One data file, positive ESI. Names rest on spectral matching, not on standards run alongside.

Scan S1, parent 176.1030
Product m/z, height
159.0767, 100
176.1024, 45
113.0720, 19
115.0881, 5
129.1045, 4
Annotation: [M+H]+, C6H13N3O3, N=C(O)NCCCC(N)C(=O)O, Citrulline [level 2]. Class: Organic acids and derivatives > Carboxylic acids and derivatives. RT = 0.3 min.
Assigned peaks: 159.0767: C6H11N2O3+ loss of NH3 | 176.1024: C6H14N3O3+ (precursor)

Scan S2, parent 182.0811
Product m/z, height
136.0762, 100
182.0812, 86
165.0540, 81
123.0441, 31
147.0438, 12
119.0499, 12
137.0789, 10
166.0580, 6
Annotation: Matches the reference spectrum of Tyrosine. Formula C9H11NO3, ion [M+H]+, structure Oc1ccc(CC(N)C(=O)O)cc1. (Carboxylic acids and derivatives). RT = 0.3 min.
Assigned peaks: 119.0499: C8H7O+ loss of CH5NO2 | 123.0441: C7H7O2+ loss of C2H5NO | 136.0762: C8H10NO+ loss of CH2O2 | 147.0438: C9H7O2+ loss of H2O + NH3 | 165.0540: C9H9O3+ loss of NH3 | 182.0812: C9H12NO3+ (precursor)

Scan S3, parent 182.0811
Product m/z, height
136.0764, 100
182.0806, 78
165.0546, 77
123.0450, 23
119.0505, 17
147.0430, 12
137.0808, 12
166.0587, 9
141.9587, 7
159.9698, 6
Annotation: Neutral formula C9H11NO3 ([M+H]+); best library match Tyrosine, SMILES NC(Cc1ccc(O)cc1)C(=O)O. (Organic acids and derivatives > Carboxylic acids and derivatives). RT = 0.4 min.
Assigned peaks: 136.0764: C8H10NO+ loss of CH2O2 | 147.0430: C9H7O2+ loss of H2O + NH3 | 165.0546: C9H9O3+ loss of NH3 | 182.0806: C9H12NO3+ (precursor)

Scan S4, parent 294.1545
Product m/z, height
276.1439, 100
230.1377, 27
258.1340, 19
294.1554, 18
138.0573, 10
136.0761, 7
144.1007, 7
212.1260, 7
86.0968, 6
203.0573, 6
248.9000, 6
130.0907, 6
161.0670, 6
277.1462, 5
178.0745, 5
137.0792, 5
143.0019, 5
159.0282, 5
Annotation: The ion is C12H24NO7+. Confidence 0.96. RT = 0.4 min.
Assigned peaks: 86.0968: C5H12N+ | 136.0761: C8H10NO+ | 159.0282: C6H7O5+ | 230.1377: C11H20NO4+ loss of CH2O2 + H2O | 258.1340: C12H20NO5+ loss of 2 H2O | 276.1439: C12H22NO6+ loss of H2O | 294.1554: C12H24NO7+ (precursor)

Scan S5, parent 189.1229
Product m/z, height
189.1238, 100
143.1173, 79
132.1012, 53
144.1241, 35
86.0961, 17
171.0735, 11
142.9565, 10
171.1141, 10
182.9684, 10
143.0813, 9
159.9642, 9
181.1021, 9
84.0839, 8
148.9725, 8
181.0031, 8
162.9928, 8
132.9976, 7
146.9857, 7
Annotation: Likely formula C8H16N2O3 ([M+H]+, ion C8H17N2O3+). Likely class: Carboxylic acids and derivatives. Confidence 0.94. RT = 1.0 min.
Assigned peaks: 86.0961: C5H12N+ | 132.1012: C6H14NO2+ loss of C2H3NO | 143.0813: C6H11N2O2+ loss of C2H6O | 143.1173: C7H15N2O+ loss of CH2O2 | 189.1238: C8H17N2O3+ (precursor)
Candidates for C8H16N2O3 [M+H]+, with the chance of each: Gly-Leu, CC(C)CC(NC(=O)CN)C(=O)O, p=0.39 | Gly-Ile, CCC(C)C(NC(=O)CN)C(=O)O, p=0.11 | 2-[(2-aminoacetyl)amino]-2-ethylbutanoic acid, CCC(CC)(NC(=O)CN)C(=O)O, p=0.03 | not listed, p=0.47

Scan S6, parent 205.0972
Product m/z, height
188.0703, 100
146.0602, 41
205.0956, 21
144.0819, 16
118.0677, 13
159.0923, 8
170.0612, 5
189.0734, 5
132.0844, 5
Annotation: [M+H]+ of Tryptophan (C11H12N2O2); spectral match. NC(Cc1c[nH]c2ccccc12)C(=O)O Alternative with the same formula: O=C(O)CNCc1c[nH]c2ccccc12. (Indoles and derivatives). RT = 1.8 min.
Assigned peaks: 146.0602: C9H8NO+ loss of C2H5NO | 159.0923: C10H11N2+ loss of CH2O2 | 188.0703: C11H10NO2+ loss of NH3 | 205.0956: C11H13N2O2+ (precursor)

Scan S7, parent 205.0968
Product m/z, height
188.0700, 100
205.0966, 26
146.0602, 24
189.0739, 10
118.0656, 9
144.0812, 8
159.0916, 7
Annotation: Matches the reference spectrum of Tryptophan. Formula C11H12N2O2, ion [M+H]+, structure NC(Cc1c[nH]c2ccccc12)C(=O)O. Could also be O=C(O)CNCc1c[nH]c2ccccc12. (Organoheterocyclic compounds > Indoles and derivatives). RT = 1.8 min.
Assigned peaks: 118.0656: C8H8N+ loss of C3H5NO2 | 144.0812: C10H10N+ loss of CH3NO2 | 146.0602: C9H8NO+ loss of C2H5NO | 159.0916: C10H11N2+ loss of CH2O2 | 188.0700: C11H10NO2+ loss of NH3 | 205.0966: C11H13N2O2+ (precursor)

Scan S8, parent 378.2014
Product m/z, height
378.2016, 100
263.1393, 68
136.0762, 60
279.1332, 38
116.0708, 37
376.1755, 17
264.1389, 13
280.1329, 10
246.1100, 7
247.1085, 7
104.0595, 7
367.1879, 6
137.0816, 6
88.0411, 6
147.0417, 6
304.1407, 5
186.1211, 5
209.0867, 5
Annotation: Likely formula C19H27N3O5 ([M+H]+, ion C19H28N3O5+). Likely class: Carboxylic acids and derivatives. Confidence 0.94. RT = 2.2 min.
Assigned peaks: 116.0708: C5H10NO2+ | 136.0762: C8H10NO+ | 247.1085: C13H15N2O3+ | 263.1393: C14H19N2O3+ | 264.1389: C18H18NO+ | 279.1332: C14H19N2O4+ loss of C5H9NO | 280.1329: C18H18NO2+ loss of CH10N2O3 | 378.2016: C19H28N3O5+ (precursor)
Candidates for C19H27N3O5 [M+H]+, with the chance of each: Val-Tyr-Pro, CC(C)C(N)C(=O)NC(Cc1ccc(O)cc1)C(=O)N1CCCC1C(=O)O, p=0.13 | Tyr-Val-Pro, CC(C)C(NC(=O)C(N)Cc1ccc(O)cc1)C(=O)N1CCCC1C(=O)O, p=0.04 | not listed, p=0.83

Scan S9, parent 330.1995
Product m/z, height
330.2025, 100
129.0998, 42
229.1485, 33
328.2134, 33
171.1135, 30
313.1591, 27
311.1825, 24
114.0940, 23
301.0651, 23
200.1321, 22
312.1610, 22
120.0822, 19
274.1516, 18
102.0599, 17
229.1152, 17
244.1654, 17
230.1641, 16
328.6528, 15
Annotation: Unassigned. RT = 2.3 min

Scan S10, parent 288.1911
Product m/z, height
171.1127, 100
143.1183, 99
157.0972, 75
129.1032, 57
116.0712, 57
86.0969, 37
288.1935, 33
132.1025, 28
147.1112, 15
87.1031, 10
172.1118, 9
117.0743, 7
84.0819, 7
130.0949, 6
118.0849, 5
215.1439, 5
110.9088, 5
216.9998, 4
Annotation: Likely formula C13H25N3O4 ([M+H]+, ion C13H26N3O4+). Confidence 0.98. RT = 2.4 min.
Assigned peaks: 86.0969: C5H12N+ | 116.0712: C5H10NO2+ | 132.1025: C6H14NO2+ | 143.1183: C7H15N2O+ | 157.0972: C7H13N2O2+ | 171.1127: C8H15N2O2+ | 172.1118: C12H14N+ | 288.1935: C13H26N3O4+ (precursor)
Candidates for C13H25N3O4 [M+H]+, with the chance of each: Gly-Val-Leu, CC(C)CC(NC(=O)C(NC(=O)CN)C(C)C)C(=O)O, p=0.16 | Gly-Leu-Val, CC(C)CC(NC(=O)CN)C(=O)NC(C(=O)O)C(C)C, p=0.11 | Gly-Val-Ile, CCC(C)C(NC(=O)C(NC(=O)CN)C(C)C)C(=O)O, p=0.09 | Gly-Ile-Val, CCC(C)C(NC(=O)CN)C(=O)NC(C(=O)O)C(C)C, p=0.07 | not listed, p=0.57

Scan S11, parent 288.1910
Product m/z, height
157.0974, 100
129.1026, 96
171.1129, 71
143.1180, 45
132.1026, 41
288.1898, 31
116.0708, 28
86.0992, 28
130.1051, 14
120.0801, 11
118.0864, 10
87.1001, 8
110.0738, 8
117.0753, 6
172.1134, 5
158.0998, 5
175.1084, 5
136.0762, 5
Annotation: Likely formula C13H25N3O4 ([M+H]+, ion C13H26N3O4+). Likely class: Carboxylic acids and derivatives. Confidence 0.99. RT = 2.4 min.
Assigned peaks: 116.0708: C5H10NO2+ | 118.0864: C5H12NO2+ | 120.0801: C8H10N+ | 129.1026: C6H13N2O+ | 132.1026: C6H14NO2+ | 136.0762: C8H10NO+ | 143.1180: C7H15N2O+ | 157.0974: C7H13N2O2+ | 171.1129: C8H15N2O2+ | 175.1084: C7H15N2O3+ | 288.1898: C13H26N3O4+ (precursor)
Candidates for C13H25N3O4 [M+H]+, with the chance of each: Gly-Val-Leu, CC(C)CC(NC(=O)C(NC(=O)CN)C(C)C)C(=O)O, p=0.16 | Gly-Leu-Val, CC(C)CC(NC(=O)CN)C(=O)NC(C(=O)O)C(C)C, p=0.11 | Gly-Val-Ile, CCC(C)C(NC(=O)C(NC(=O)CN)C(C)C)C(=O)O, p=0.09 | Gly-Ile-Val, CCC(C)C(NC(=O)CN)C(=O)NC(C(=O)O)C(C)C, p=0.07 | not listed, p=0.57

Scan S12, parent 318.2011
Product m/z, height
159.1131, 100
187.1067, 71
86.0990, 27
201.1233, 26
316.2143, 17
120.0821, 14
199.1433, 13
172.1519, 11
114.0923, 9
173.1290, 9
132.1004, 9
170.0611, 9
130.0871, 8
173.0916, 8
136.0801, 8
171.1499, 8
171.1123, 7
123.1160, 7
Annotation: Likely formula C14H27N3O5 ([M+H]+, ion C14H28N3O5+). Likely class: Carboxylic acids and derivatives. Confidence 0.94. RT = 2.4 min.
Assigned peaks: 123.1160: C9H15+ | 159.1131: C7H15N2O2+ | 171.1123: C8H15N2O2+ | 171.1499: C9H19N2O+ | 173.0916: C7H13N2O3+ | 173.1290: C8H17N2O2+ | 187.1067: C8H15N2O3+ | 199.1433: C10H19N2O2+ | 201.1233: C9H17N2O3+
Candidates for C14H27N3O5 [M+H]+, with the chance of each: Ser-Val-Ile, CCC(C)C(NC(=O)C(NC(=O)C(N)CO)C(C)C)C(=O)O, p=0.12 | Ser-Val-Leu, CC(C)CC(NC(=O)C(NC(=O)C(N)CO)C(C)C)C(=O)O, p=0.06 | not listed, p=0.82

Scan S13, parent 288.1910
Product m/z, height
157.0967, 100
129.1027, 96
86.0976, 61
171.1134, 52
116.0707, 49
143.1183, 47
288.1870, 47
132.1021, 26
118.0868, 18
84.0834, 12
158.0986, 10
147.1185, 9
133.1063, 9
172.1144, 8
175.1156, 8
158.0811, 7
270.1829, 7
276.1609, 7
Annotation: Likely formula C13H25N3O4 ([M+H]+, ion C13H26N3O4+). Confidence 0.97. RT = 2.4 min.
Assigned peaks: 116.0707: C5H10NO2+ | 118.0868: C5H12NO2+ | 129.1027: C6H13N2O+ | 132.1021: C6H14NO2+ | 143.1183: C7H15N2O+ | 157.0967: C7H13N2O2+ | 158.0811: C7H12NO3+ | 171.1134: C8H15N2O2+
Candidates for C13H25N3O4 [M+H]+, with the chance of each: Gly-Val-Leu, CC(C)CC(NC(=O)C(NC(=O)CN)C(C)C)C(=O)O, p=0.16 | Gly-Leu-Val, CC(C)CC(NC(=O)CN)C(=O)NC(C(=O)O)C(C)C, p=0.11 | Gly-Val-Ile, CCC(C)C(NC(=O)C(NC(=O)CN)C(C)C)C(=O)O, p=0.09 | Gly-Ile-Val, CCC(C)C(NC(=O)CN)C(=O)NC(C(=O)O)C(C)C, p=0.07 | not listed, p=0.57

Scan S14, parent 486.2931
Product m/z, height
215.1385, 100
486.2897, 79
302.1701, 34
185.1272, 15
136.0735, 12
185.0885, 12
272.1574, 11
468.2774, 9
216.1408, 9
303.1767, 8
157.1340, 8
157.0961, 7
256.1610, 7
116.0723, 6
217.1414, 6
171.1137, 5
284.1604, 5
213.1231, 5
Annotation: Likely formula C22H39N5O7 ([M+H]+, ion C22H40N5O7+). Likely class: Polypeptides. Confidence 0.95. RT = 2.6 min.
Assigned peaks: 157.0961: C7H13N2O2+ | 157.1340: C8H17N2O+ | 213.1231: C10H17N2O3+ | 215.1385: C10H19N2O3+ | 256.1610: C7H22N5O5+ | 272.1574: C7H22N5O6+ | 284.1604: C13H22N3O4+ | 302.1701: C13H24N3O5+ | 486.2897: C22H40N5O7+ (precursor)
Candidates for C22H39N5O7 [M+H]+, with the chance of each: CC(C)CC(N)C(=O)NC(C)C(=O)NC(CO)C(=O)N1CCCC1C(=O)NC(C(=O)O)C(C)C (in silico), p=0.09 | CC(C)CC(NC(=O)C(C)N)C(=O)NC(CO)C(=O)N1CCCC1C(=O)NC(C(=O)O)C(C)C (in silico), p=0.03 | not listed, p=0.88

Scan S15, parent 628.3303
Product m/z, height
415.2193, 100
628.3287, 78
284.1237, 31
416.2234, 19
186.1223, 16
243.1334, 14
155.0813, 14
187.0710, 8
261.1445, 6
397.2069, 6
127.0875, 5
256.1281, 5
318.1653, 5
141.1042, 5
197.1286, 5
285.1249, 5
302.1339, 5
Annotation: Likely formula C27H45N7O10 ([M+H]+, ion C27H46N7O10+). Confidence 0.98. RT = 2.7 min.
Assigned peaks: 155.0813: C7H11N2O2+ | 187.0710: C7H11N2O4+ | 197.1286: C10H17N2O2+ | 243.1334: C11H19N2O4+ | 256.1281: C11H18N3O4+ | 284.1237: C12H18N3O5+ | 302.1339: C12H20N3O6+ | 318.1653: C13H24N3O6+ | 415.2193: C18H31N4O7+ | 628.3287: C27H46N7O10+ (precursor)
Candidates for C27H45N7O10 [M+H]+, with the chance of each: CCC(C)C(NC(=O)C(CCC(=O)O)NC(=O)CNC(=O)C1CCCN1C(=O)C(NC(=O)C(N)CC(N)=O)C(C)C)C(=O)O (in silico), p=0.08 | CC(C)CC(NC(=O)C(CCC(=O)O)NC(=O)CNC(=O)C1CCCN1C(=O)C(NC(=O)C(N)CC(N)=O)C(C)C)C(=O)O (in silico), p=0.03 | not listed, p=0.89

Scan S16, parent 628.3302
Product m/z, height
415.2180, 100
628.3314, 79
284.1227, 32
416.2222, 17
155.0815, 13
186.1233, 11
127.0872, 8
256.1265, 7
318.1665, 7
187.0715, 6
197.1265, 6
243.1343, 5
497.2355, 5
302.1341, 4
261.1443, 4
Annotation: Likely formula C27H45N7O10 ([M+H]+, ion C27H46N7O10+). Confidence 0.99. RT = 2.7 min.
Assigned peaks: 127.0872: C6H11N2O+ | 155.0815: C7H11N2O2+ | 186.1233: C8H16N3O2+ | 302.1341: C12H20N3O6+ | 415.2180: C18H31N4O7+ | 628.3314: C27H46N7O10+ (precursor)
Candidates for C27H45N7O10 [M+H]+, with the chance of each: CCC(C)C(NC(=O)C(CCC(=O)O)NC(=O)CNC(=O)C1CCCN1C(=O)C(NC(=O)C(N)CC(N)=O)C(C)C)C(=O)O (in silico), p=0.08 | CC(C)CC(NC(=O)C(CCC(=O)O)NC(=O)CNC(=O)C1CCCN1C(=O)C(NC(=O)C(N)CC(N)=O)C(C)C)C(=O)O (in silico), p=0.03 | not listed, p=0.89

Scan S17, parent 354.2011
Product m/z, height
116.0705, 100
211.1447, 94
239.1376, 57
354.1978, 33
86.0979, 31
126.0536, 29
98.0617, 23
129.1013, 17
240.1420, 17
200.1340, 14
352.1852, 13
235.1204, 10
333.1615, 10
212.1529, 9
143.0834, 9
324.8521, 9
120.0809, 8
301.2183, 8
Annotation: Likely formula C17H27N3O5 ([M+H]+, ion C17H28N3O5+). Likely class: Carboxylic acids and derivatives. Confidence 0.92. RT = 3.1 min.
Assigned peaks: 116.0705: C5H10NO2+ | 120.0809: C8H10N+ | 129.1013: C6H13N2O+ | 211.1447: C11H19N2O2+ | 354.1978: C17H28N3O5+ (precursor)
Candidates for C17H27N3O5 [M+H]+, with the chance of each: CCC(C)C(NC(=O)C1CCCN1C=O)C(=O)N1CCCC1C(=O)O (in silico), p=0.12 | CC(C)CC(NC(=O)C1CCCN1C=O)C(=O)N1CCCC1C(=O)O (in silico), p=0.06 | not listed, p=0.82

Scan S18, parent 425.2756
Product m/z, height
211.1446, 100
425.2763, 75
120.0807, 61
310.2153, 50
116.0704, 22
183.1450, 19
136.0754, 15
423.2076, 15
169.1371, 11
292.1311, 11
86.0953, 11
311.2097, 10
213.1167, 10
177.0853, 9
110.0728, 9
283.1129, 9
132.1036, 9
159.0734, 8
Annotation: Likely formula C21H36N4O5 ([M+H]+, ion C21H37N4O5+). Confidence 0.93. RT = 3.1 min.
Assigned peaks: 116.0704: C5H10NO2+ | 120.0807: C8H10N+ | 136.0754: C8H10NO+ | 211.1446: C11H19N2O2+ | 292.1311: C16H20O5+• | 310.2153: C19H26N4+• | 311.2097: C17H29NO4+• | 425.2763: C21H37N4O5+ (precursor)
Candidates for C21H36N4O5 [M+H]+, with the chance of each: CC(C)CC(N)C(=O)N1CCCC1C(=O)NC(C(=O)N1CCCC1C(=O)O)C(C)C (in silico), p=0.09 | CCC(C)C(N)C(=O)N1CCCC1C(=O)NC(C(=O)N1CCCC1C(=O)O)C(C)C (in silico), p=0.03 | not listed, p=0.88

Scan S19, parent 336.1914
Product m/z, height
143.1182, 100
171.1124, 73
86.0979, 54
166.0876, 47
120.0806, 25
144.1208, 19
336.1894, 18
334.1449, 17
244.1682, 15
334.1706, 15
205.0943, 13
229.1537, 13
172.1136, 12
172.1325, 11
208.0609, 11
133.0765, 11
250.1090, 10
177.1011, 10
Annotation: Likely formula C17H25N3O4 ([M+H]+, ion C17H26N3O4+). Confidence 0.95. RT = 3.2 min.
Assigned peaks: 120.0806: C8H10N+ | 133.0765: C8H9N2+ | 143.1182: C7H15N2O+ | 171.1124: C8H15N2O2+ | 172.1325: C9H18NO2+ | 177.1011: C10H13N2O+ | 208.0609: C10H10NO4+ | 229.1537: C11H21N2O3+ | 244.1682: C16H22NO+ loss of CH4N2O3 | 336.1894: C17H26N3O4+ (precursor)
Candidates for C17H25N3O4 [M+H]+, with the chance of each: Gly-Leu-Phe, CC(C)CC(NC(=O)CN)C(=O)NC(Cc1ccccc1)C(=O)O, p=0.30 | Gly-Ile-Phe, CCC(C)C(NC(=O)CN)C(=O)NC(Cc1ccccc1)C(=O)O, p=0.07 | not listed, p=0.63

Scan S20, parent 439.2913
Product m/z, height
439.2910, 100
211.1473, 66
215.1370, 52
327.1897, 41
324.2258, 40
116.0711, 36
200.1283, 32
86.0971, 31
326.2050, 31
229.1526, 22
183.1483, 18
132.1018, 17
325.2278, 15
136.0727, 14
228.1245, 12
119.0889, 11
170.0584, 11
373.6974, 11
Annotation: Likely formula C22H38N4O5 ([M+H]+, ion C22H39N4O5+). Likely class: Polypeptides. Confidence 0.91. RT = 3.5 min.
Assigned peaks: 86.0971: C5H12N+ | 116.0711: C5H10NO2+ | 132.1018: C6H14NO2+ | 170.0584: C9H6N4+• | 183.1483: C10H19N2O+ | 200.1283: C10H18NO3+ | 211.1473: C16H19+ | 228.1245: C14H16N2O+• | 327.1897: C16H27N2O5+ | 439.2910: C22H39N4O5+ (precursor)
Candidates for C22H38N4O5 [M+H]+, with the chance of each: CCC(C)C(N)C(=O)N1CCCC1C(=O)NC(CC(C)C)C(=O)N1CCCC1C(=O)O (in silico), p=0.05 | CC(C)CC(N)C(=O)N1CCCC1C(=O)NC(CC(C)C)C(=O)N1CCCC1C(=O)O (in silico), p=0.04 | CCC(C)C(NC(=O)C1CCCN1C(=O)C(N)CC(C)C)C(=O)N1CCCC1C(=O)O (in silico), p=0.03 | not listed, p=0.88

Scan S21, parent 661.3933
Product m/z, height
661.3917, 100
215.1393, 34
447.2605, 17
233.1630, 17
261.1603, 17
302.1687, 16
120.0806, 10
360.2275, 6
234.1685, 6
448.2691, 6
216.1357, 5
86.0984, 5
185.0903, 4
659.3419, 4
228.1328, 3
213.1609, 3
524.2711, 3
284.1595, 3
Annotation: Likely formula C33H52N6O8 ([M+H]+, ion C33H53N6O8+). Likely class: Polypeptides. Confidence 0.93. RT = 3.6 min.
Assigned peaks: 120.0806: C8H10N+ | 185.0903: C6H11N5O2+• | 215.1393: C10H19N2O3+ | 233.1630: C12H19N5+• | 261.1603: C15H21N2O2+ | 284.1595: C13H22N3O4+ | 302.1687: C11H22N6O4+• | 360.2275: C20H30N3O3+ | 447.2605: C23H35N4O5+ | 448.2691: C25H38NO6+ | 524.2711: C24H38N5O8+ | 661.3917: C33H53N6O8+ (precursor)
Candidates for C33H52N6O8 [M+H]+, with the chance of each: CC(C)CC(NC(=O)C(N)Cc1ccccc1)C(=O)NC(C(=O)NC(CO)C(=O)N1CCCC1C(=O)NC(C(=O)O)C(C)C)C(C)C (in silico), p=0.09 | CCC(C)C(NC(=O)C(N)Cc1ccccc1)C(=O)NC(C(=O)NC(CO)C(=O)N1CCCC1C(=O)NC(C(=O)O)C(C)C)C(C)C (in silico), p=0.05 | not listed, p=0.86

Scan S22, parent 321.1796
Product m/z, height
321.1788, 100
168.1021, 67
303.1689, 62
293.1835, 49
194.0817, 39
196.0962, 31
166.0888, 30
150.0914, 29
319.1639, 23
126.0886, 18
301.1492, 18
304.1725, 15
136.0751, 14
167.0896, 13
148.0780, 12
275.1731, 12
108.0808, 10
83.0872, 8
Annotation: Likely formula C17H24N2O4 ([M+H]+, ion C17H25N2O4+). Confidence 0.93. RT = 3.9 min.
Assigned peaks: 108.0808: C7H10N+ | 136.0751: C8H10NO+ | 150.0914: C9H12NO+ | 168.1021: C9H14NO2+ | 194.0817: C10H12NO3+ | 196.0962: C10H14NO3+ | 303.1689: C17H23N2O3+ loss of H2O | 321.1788: C17H25N2O4+ (precursor)

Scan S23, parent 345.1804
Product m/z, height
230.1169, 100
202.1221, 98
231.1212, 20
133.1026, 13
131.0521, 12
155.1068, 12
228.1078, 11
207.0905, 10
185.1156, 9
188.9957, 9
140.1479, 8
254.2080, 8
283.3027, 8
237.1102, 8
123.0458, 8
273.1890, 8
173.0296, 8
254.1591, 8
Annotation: Likely formula C19H24N2O4 ([M+H]+, ion C19H25N2O4+). Confidence 0.96. RT = 4.1 min.
Assigned peaks: 155.1068: C9H15O2+ | 202.1221: C13H16NO+ | 230.1169: C14H16NO2+

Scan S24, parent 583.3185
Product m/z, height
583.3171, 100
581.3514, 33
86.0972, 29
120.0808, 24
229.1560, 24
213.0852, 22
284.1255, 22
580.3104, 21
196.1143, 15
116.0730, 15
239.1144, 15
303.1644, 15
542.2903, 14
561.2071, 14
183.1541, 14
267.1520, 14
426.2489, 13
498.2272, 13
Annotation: Not annotated. RT = 4.2 min

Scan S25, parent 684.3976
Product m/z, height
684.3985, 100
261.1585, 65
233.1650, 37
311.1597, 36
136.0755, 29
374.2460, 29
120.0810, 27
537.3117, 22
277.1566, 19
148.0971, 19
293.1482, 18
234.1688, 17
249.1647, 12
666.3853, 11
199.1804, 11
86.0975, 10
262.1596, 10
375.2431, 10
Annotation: Likely formula C36H53N5O8 ([M+H]+, ion C36H54N5O8+). Likely class: Carboxylic acids and derivatives. Confidence 0.94. RT = 4.4 min.
Assigned peaks: 120.0810: C8H10N+ | 136.0755: C8H10NO+ | 148.0971: C6H14NO3+ | 199.1804: C11H23N2O+ | 233.1650: C14H21N2O+ | 261.1585: C15H21N2O2+ | 277.1566: C18H19N3+• | 311.1597: C15H23N2O5+ | 375.2431: C25H31N2O+ | 537.3117: C35H41N2O3+ | 666.3853: C36H52N5O7+ loss of H2O | 684.3985: C36H54N5O8+ (precursor)

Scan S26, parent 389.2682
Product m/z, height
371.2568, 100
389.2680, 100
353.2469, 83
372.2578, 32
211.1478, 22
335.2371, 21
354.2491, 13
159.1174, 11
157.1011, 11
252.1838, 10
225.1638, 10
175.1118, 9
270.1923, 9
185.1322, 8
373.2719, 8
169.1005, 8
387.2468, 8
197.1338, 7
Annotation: The ion is C24H37O4+. Likely class: Steroids and steroid derivatives. Confidence 1.00. RT = 4.4 min.
Assigned peaks: 157.1011: C12H13+ | 159.1174: C12H15+ | 169.1005: C13H13+ | 175.1118: C12H15O+ | 185.1322: C14H17+ | 211.1478: C16H19+ | 225.1638: C17H21+ | 335.2371: C24H31O+ loss of 3 H2O | 353.2469: C24H33O2+ loss of 2 H2O | 371.2568: C24H35O3+ loss of H2O | 389.2680: C24H37O4+ (precursor)
Candidates, with the chance of each: 3beta-Hydroxy-11-oxo-5beta-chol-8-en-24-oic Acid, CC(CCC(=O)O)C1CCC2C3=C(C(=O)CC21C)C1(C)CCC(O)CC1CC3 as [M+H]+, p=0.04 | 3,12-Diketocholanic acid, CC(CCC(=O)O)C1CCC2C3CCC4CC(=O)CCC4(C)C3CC(=O)C12C as [M+H]+, p=0.04 | 3beta,7alpha,12alpha-Trihydroxychol-5-en-24-oic Acid, CC(CCC(=O)O)C1CCC2C3C(O)C=C4CC(O)CCC4(C)C3CC(O)C12C as [M+H-H2O]+, p=0.03 | not listed, p=0.89

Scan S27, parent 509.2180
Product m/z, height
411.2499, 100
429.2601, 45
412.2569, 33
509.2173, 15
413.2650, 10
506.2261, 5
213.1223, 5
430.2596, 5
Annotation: Likely formula C24H38O8S ([M+Na]+, ion C24H38NaO8S+). Likely class: Steroids and steroid derivatives. Confidence 0.96. RT = 4.7 min.
Assigned peaks: 411.2499: C24H36NaO4+ loss of H2O4S | 412.2569: C24H37NaO4+• | 413.2650: C24H38NaO4+ loss of O4S | 429.2601: C24H38NaO5+ loss of SO3 | 509.2173: C24H38NaO8S+ (precursor)
Candidates for C24H38O8S [M+Na]+, with the chance of each: CC(CCC(=O)O)C1CCC2C3C(O)CC4CC(OS(=O)(=O)O)CCC4(C)C3CC(=O)C12C (in silico), p=0.13 | CC(CCC(=O)O)C1CCC2C3C(OS(=O)(=O)O)CC4CC(=O)CCC4(C)C3CC(O)C12C, p=0.13 | CC(CCC(=O)O)C1CCC2C3C(=O)CC4CC(O)CCC4(C)C3CC(OS(=O)(=O)O)C12C (in silico), p=0.03 | not listed, p=0.71

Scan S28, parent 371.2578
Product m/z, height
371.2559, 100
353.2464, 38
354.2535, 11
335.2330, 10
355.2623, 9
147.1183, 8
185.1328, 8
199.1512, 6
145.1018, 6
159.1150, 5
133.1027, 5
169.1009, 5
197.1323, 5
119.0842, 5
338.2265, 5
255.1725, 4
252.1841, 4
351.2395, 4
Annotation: The ion is C24H35O3+. Confidence 1.00. RT = 4.7 min.
Assigned peaks: 145.1018: C11H13+ | 169.1009: C13H13+ | 185.1328: C14H17+ | 197.1323: C15H17+ | 353.2464: C24H33O2+ loss of H2O | 354.2535: C24H34O2+• | 371.2559: C24H35O3+ (precursor)

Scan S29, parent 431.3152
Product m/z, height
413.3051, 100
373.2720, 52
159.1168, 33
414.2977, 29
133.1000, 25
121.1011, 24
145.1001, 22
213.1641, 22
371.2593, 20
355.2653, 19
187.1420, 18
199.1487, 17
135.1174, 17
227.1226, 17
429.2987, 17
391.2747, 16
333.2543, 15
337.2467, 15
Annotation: The ion is C27H43O4+. Confidence 0.98. RT = 5.1 min.
Assigned peaks: 121.1011: C9H13+ | 135.1174: C10H15+ | 145.1001: C11H13+ | 159.1168: C12H15+ | 199.1487: C15H19+ | 213.1641: C16H21+ | 371.2593: C24H35O3+ loss of C3H8O | 373.2720: C24H37O3+ loss of C3H6O | 413.3051: C27H41O3+ loss of H2O

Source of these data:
Sample origin: Mus musculus
Instrument: maXis
Preparation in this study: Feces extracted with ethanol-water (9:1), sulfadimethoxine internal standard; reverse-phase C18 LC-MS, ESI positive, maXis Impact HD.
Antibiotics: none
Time: 6 months
Health: T1d, NASH driven HCC, no IgA
Material: feces
Treatment: high-fat diet
Method: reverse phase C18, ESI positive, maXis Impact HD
Extract: ethanol-water (9:1)
Strain: C57Bl/6
Genotype: Iga knockout
Study: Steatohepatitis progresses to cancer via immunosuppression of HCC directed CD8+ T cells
